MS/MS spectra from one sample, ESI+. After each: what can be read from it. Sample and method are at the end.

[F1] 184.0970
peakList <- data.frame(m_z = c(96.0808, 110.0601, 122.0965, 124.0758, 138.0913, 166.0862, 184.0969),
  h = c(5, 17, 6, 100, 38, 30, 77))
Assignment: C9H14NO3+; most likely C9H13NO3 as [M+H]+. No structure assigned. RT 4.0 min.
Candidates for C9H13NO3 [M+H]+, with the chance of each: CC1(C)OC(=O)C2C(=O)NCCC21 0.07; O=C(O)CC12CCCN1C(=O)CC2 (in silico) 0.04; other 0.89
Peaks: 96.0808: C6H10N+ (C3H4O3 lost); 110.0601: C6H8NO+ (C3H6O2 lost); 122.0965: C8H12N+ (CH2O3 lost); 124.0758: C7H10NO+ (C2H4O2 lost); 138.0913: C8H12NO+ (CH2O2 lost); 166.0862: C9H12NO2+ (H2O lost); 184.0969: C9H14NO3+ (precursor)

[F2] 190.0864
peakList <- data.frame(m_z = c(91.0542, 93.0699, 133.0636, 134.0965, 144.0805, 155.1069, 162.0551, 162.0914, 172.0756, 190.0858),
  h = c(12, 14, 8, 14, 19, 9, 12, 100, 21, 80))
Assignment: The ion is C11H12NO2+. RT 4.0 min.
Peaks: 91.0542: C7H7+ (C4H5NO2 lost); 93.0699: C7H9+ (C4H3NO2 lost); 134.0965: C9H12N+ (C2O2 lost); 144.0805: C10H10N+ (CH2O2 lost); 162.0551: C9H8NO2+ (C2H4 lost); 162.0914: C10H12NO+ (CO lost); 172.0756: C11H10NO+ (H2O lost); 190.0858: C11H12NO2+ (precursor)

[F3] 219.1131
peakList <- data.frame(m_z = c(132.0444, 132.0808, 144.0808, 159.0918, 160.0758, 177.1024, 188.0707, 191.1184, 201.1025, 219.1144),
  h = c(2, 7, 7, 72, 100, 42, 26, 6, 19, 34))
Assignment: C12H15N2O2+; most likely C12H14N2O2 as [M+H]+. No structure assigned. RT 4.0 min.
Candidates for C12H14N2O2 [M+H]+, with the chance of each: N-Acetylserotonin, CC(=O)NCCc1c[nH]c2ccc(O)cc12 0.11; 3a-acetoxyl-1,2,3,3a,8,8a-hexahydropyrrolo-[2,3-b]indol, CC(=O)OC12CCNC1Nc1ccccc12 0.03; other 0.86
Peaks: 132.0808: C9H10N+ (C3H5NO2 lost); 144.0808: C10H10N+ (C2H5NO2 lost); 159.0918: C10H11N2+ (C2H4O2 lost); 160.0758: C10H10NO+ (C2H5NO lost); 177.1024: C10H13N2O+ (C2H2O lost); 188.0707: C11H10NO2+ (CH5N lost); 191.1184: C11H15N2O+ (CO lost); 201.1025: C12H13N2O+ (H2O lost); 219.1144: C12H15N2O2+ (precursor)

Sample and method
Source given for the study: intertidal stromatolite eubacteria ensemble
Mass spectrometer: Q Exactive
Run details: setting: stromatolite barrage pool; method: C18 reverse phase, positive ESI, Q Exactive; extract: methanol (100%); material: pool water (dissolved organic matter); site: S3
Project: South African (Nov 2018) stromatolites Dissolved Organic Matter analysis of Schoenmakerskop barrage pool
